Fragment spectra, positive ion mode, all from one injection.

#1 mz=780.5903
86.0948 4
87.0995 4
124.9987 4
168.0772 3
169.0811 4
184.0732 100 C5H15NO4P+
185.0743 5
434.3090 3
584.2665 2
780.5898 34 C45H83NO7P+ (precursor)
-> Ion formula C45H83NO7P+; adduct and structure open. Class: Glycerophospholipids. (p = 0.99). RT = 6.7 min

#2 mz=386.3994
57.0705 25 C4H9+
71.0866 13
74.0601 100 C3H8NO+
89.0597 29
90.0626 12
117.0723 12
133.0856 31
190.0677 12
274.2615 7
386.3980 37 C24H52NO2+ (precursor)
-> Ion formula C24H52NO2+; adduct and structure open. (p = 0.94). RT = 5.9 min.
Structure candidates for C24H48O2 [M+NH4]+, most likely first: lignoceric acid, CCCCCCCCCCCCCCCCCCCCCCCC(=O)O, p=0.11 | Lauryl laurate, CCCCCCCCCCCCOC(=O)CCCCCCCCCCC, p=0.04 | not listed, p=0.85

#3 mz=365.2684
55.0554 39
57.0325 40 C3H5O+
69.0682 34
77.0373 36
91.0547 32 C7H7+
105.0326 32 C7H5O+
151.0751 39 C9H11O2+
165.0903 38 C10H13O2+
347.2576 54 C22H35O3+ (H2O lost)
365.2652 100 C22H37O4+ (precursor)
-> Ion formula C22H37O4+; adduct and structure open. (p = 0.99). RT = 5.9 min.
Structure candidates, most likely first: Unoprostone, CCCCCCCC(=O)CCC1C(O)CC(O)C1CC=CCCCC(=O)O as [M+H-H2O]+, p=0.09 | CC(=O)OCCC(C)CCC1C(C(=O)O)=CCC2C(C)(C)CCCC12C as [M+H]+, p=0.07 | not listed, p=0.84

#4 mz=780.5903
55.0533 2
60.0804 5 C3H10N+
82.0728 2
86.0962 37 C5H12N+
87.0997 2
98.9847 5 H4O4P+
124.9993 22 C2H6O4P+
184.0731 100 C5H15NO4P+
185.0770 6
186.0770 3
-> Ion formula C45H83NO7P+; adduct and structure open. (p = 0.99). RT = 6.9 min

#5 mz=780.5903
177.1121 4
184.0730 100 C5H15NO4P+
185.0769 7
780.5892 36 C45H83NO7P+ (precursor)
-> Ion formula C45H83NO7P+; adduct and structure open. Class: Glycerophospholipids. (p = 0.99). RT = 7.0 min

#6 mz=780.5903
124.9992 3
162.9532 2
184.0736 100 C5H15NO4P+
185.0754 10
186.0745 4
196.0723 4
231.1372 2
723.9550 2
780.5898 48 C45H83NO7P+ (precursor)
-> Ion formula C45H83NO7P+; adduct and structure open. Class: Glycerophospholipids. (p = 0.99). RT = 6.7 min

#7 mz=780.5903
60.0799 8 C3H10N+
69.0686 2
71.0733 3
77.0378 2
81.0691 5 C6H9+
86.0966 42 C5H12N+
124.9990 14 C2H6O4P+
168.0785 3
184.0730 100 C5H15NO4P+
185.0759 11
-> Ion formula C45H83NO7P+; adduct and structure open. Class: Glycerophospholipids. (p = 0.99). RT = 7.0 min

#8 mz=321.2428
55.0537 100 C4H7+
66.0466 19
77.0388 22 C6H5+
79.0545 40 C6H7+
91.0544 59 C7H7+
94.0635 19
108.0918 26
121.0629 22
136.0829 40
150.0533 40
-> Ion formula C20H33O3+; adduct and structure open. (p = 0.95). RT = 5.6 min

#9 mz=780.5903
86.0982 3
104.1053 4
168.0770 2
184.0730 100 C5H15NO4P+
185.0765 10
780.5895 41 C45H83NO7P+ (precursor)
-> Ion formula C45H83NO7P+; adduct and structure open. Class: Glycerophospholipids. (p = 0.99). RT = 6.6 min

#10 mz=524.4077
57.0333 9 C3H5O+
60.0807 20 C3H10N+
71.0731 8
86.0961 62 C5H12N+
89.0597 9
98.9843 8 H4O4P+
104.1065 100 C5H14NO+
124.9997 40 C2H6O4P+
166.0638 8
184.0736 14 C5H15NO4P+
-> Ion formula C27H59NO6P+; adduct and structure open. (p = 1.00). RT = 5.7 min

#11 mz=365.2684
55.0545 16 C4H7+
57.0701 23 C4H9+
77.0372 27
85.0647 17 C5H9O+
119.0854 22 C9H11+
151.0753 34 C9H11O2+
152.0816 15
165.0909 31 C10H13O2+
347.2578 100 C22H35O3+ (H2O lost)
348.2615 20
-> Ion formula C22H37O4+; adduct and structure open. (p = 0.98). RT = 6.0 min.
Structure candidates for C22H36O4 [M+H]+, most likely first: CCCCC(C)(O)CC=CC1=C(CCCCCCC(=O)OC)C(=O)CC1, p=0.15 | not listed, p=0.85

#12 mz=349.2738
55.0545 42 C4H7+
67.0543 20 C5H7+
79.0541 25 C6H7+
81.0694 16 C6H9+
91.0551 26
109.0642 63 C7H9O+
122.0727 26 C8H10O+•
123.0798 100 C8H11O+
135.0805 32 C9H11O+
179.1418 14 C12H19O+ (C10H18O2 lost)
-> Likely formula C22H36O3 ([M+H]+, ion C22H37O3+). (p = 0.94). RT = 6.7 min

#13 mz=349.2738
55.0547 82 C4H7+
57.0691 25 C4H9+
67.0535 27 C5H7+
69.0703 40 C5H9+
79.0541 90 C6H7+
81.0695 56 C6H9+
91.0530 49 C7H7+
109.0637 100 C7H9O+
123.0798 78 C8H11O+
135.0798 46 C9H11O+
-> Likely formula C22H36O3 ([M+H]+, ion C22H37O3+). (p = 0.96). RT = 6.7 min

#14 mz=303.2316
93.0702 28 C7H9+
95.0854 28 C7H11+
107.0850 55 C8H11+ (C12H20O2 lost)
121.1017 33 C9H13+ (C11H18O2 lost)
133.1003 25 C10H13+ (C10H18O2 lost)
134.1047 26
135.1173 44 C10H15+ (C10H16O2 lost)
161.1325 34 C12H17+ (C8H14O2 lost)
175.1467 37 C13H19+ (C7H12O2 lost)
303.2313 100 C20H31O2+ (precursor)
-> Ion formula C20H31O2+; adduct and structure open. (p = 1.00). RT = 5.7 min

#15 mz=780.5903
60.0808 9 C3H10N+
86.0965 30 C5H12N+
91.0386 2
98.0956 3
98.9823 2
107.0835 2
124.9996 12 C2H6O4P+
184.0734 100 C5H15NO4P+
185.0765 3
196.0718 3
-> Ion formula C45H83NO7P+; adduct and structure open. Class: Glycerophospholipids. (p = 0.99). RT = 6.9 min

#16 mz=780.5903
184.0731 100 C5H15NO4P+
185.0753 6
317.1071 2
764.5165 2
780.5891 41 C45H83NO7P+ (precursor)
-> Ion formula C45H83NO7P+; adduct and structure open. Class: Glycerophospholipids. (p = 0.99). RT = 7.2 min

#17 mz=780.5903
60.0813 13 C3H10N+
70.0660 3
86.0966 36 C5H12N+
87.0997 3
100.1106 3
104.1054 3
116.0598 3
125.0002 14 C2H6O4P+
184.0726 100 C5H15NO4P+
185.0778 14
-> Ion formula C45H83NO7P+; adduct and structure open. (p = 0.99). RT = 6.3 min

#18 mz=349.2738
55.0543 50 C4H7+
57.0699 15 C4H9+
69.0701 19 C5H9+
81.0691 26 C6H9+
83.0858 13 C6H11+
95.0862 12 C7H11+
109.0640 53 C7H9O+
123.0800 100 C8H11O+
124.0827 29
135.0799 21 C9H11O+
-> Likely formula C22H36O3 ([M+H]+, ion C22H37O3+). (p = 0.93). RT = 6.8 min

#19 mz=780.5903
184.0730 100 C5H15NO4P+
185.0762 5
526.3273 3
617.7979 2
780.5889 35 C45H83NO7P+ (precursor)
-> Ion formula C45H83NO7P+; adduct and structure open. Class: Glycerophospholipids. (p = 0.99). RT = 6.9 min

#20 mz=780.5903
86.0948 3
184.0732 100 C5H15NO4P+
185.0774 7
780.5900 44 C45H83NO7P+ (precursor)
-> Ion formula C45H83NO7P+; adduct and structure open. Class: Glycerophospholipids. (p = 0.99). RT = 7.2 min

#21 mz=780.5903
71.0725 2
86.0954 3
147.1137 2
184.0733 100 C5H15NO4P+
185.0785 11
780.5914 40 C45H83NO7P+ (precursor)
-> Ion formula C45H83NO7P+; adduct and structure open. (p = 0.99). RT = 6.9 min

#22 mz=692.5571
60.0810 28 C3H10N+
71.0490 7 C4H7O+
71.0725 7
86.0959 47 C5H12N+
95.0861 6 C7H11+
104.1042 5
124.9986 45 C2H6O4P+
154.0850 5 C8H12NO2+
184.0733 100 C5H15NO4P+
185.0755 12
-> ether phosphatidylcholine; PC O-30:0; C38H78NO7P; [M+H]+. RT = 6.9 min

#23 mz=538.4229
57.0696 26 C4H9+
71.0844 15 C5H11+
75.0442 12 C3H7O2+
86.0969 31 C5H12N+
89.0593 44
104.1067 100 C5H14NO+
105.1111 30
124.9998 10 C2H6O4P+
184.0749 20
228.8924 8
-> Likely formula C28H60NO6P ([M+H]+, ion C28H61NO6P+). Class: Glycerophospholipids. (p = 0.90). RT = 6.1 min

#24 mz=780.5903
86.0955 2
184.0732 100 C5H15NO4P+
185.0754 8
196.0699 3
780.5901 36 C45H83NO7P+ (precursor)
-> Ion formula C45H83NO7P+; adduct and structure open. Class: Glycerophospholipids. (p = 0.99). RT = 7.1 min

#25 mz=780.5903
57.0691 2
60.0808 14 C3H10N+
67.0543 2
71.0730 2
72.0802 5 C4H10N+
86.0966 37 C5H12N+
98.9838 3
124.9992 19 C2H6O4P+
184.0732 100 C5H15NO4P+
185.0758 10
-> Ion formula C45H83NO7P+; adduct and structure open. Class: Glycerophospholipids. (p = 0.99). RT = 6.7 min

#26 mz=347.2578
55.0181 36 C3H3O+
77.0389 80 C6H5+
79.0546 77 C6H7+
91.0532 100 C7H7+
105.0704 33 C8H9+
115.0531 38 C9H7+
119.0863 35
128.0613 36 C10H8+•
135.0808 69 C9H11O+
196.1240 37
-> Ion formula C22H35O3+; adduct and structure open. (p = 0.97). RT = 5.7 min

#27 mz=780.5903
57.0704 2
86.0974 3
104.1074 2
184.0734 100 C5H15NO4P+
185.0771 3
411.2291 2
765.4888 2
780.5911 34 C45H83NO7P+ (precursor)
-> Ion formula C45H83NO7P+; adduct and structure open. Class: Glycerophospholipids. (p = 0.99). RT = 6.8 min

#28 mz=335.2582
55.0542 19 C4H7+
69.0706 31 C5H9+
79.0539 15 C6H7+
83.0488 29 C5H7O+
93.0695 36 C7H9+
95.0485 30 C6H7O+
95.0860 16 C7H11+
105.0699 39 C8H9+
109.0648 100 C7H9O+
123.0794 13 C8H11O+
-> Ion formula C21H35O3+; adduct and structure open. (p = 1.00). RT = 6.5 min

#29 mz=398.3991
58.0638 6
60.9587 6
74.0598 100 C3H8NO+
75.0634 16
95.0845 6 C7H11+
111.0723 5
125.1323 4 C9H17+
280.1817 4
381.3911 8
398.3982 19 C25H52NO2+ (precursor)
-> Ion formula C25H52NO2+; adduct and structure open. (p = 0.94). RT = 5.7 min

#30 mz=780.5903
86.0958 3
184.0731 100 C5H15NO4P+
185.0751 6
196.0709 3
780.5887 34 C45H83NO7P+ (precursor)
-> Ion formula C45H83NO7P+; adduct and structure open. Class: Glycerophospholipids. (p = 0.99). RT = 7.3 min

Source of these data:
Sample origin: Tunicata
Acquired on: 6545 Q-TOF LC/MS
Preparation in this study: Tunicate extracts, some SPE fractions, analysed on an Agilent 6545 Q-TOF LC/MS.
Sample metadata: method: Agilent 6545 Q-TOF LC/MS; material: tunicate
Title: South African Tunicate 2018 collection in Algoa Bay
Tags: tunicate, Didemnum, lissoclinum, Proteobacteria, Natural Product, South African
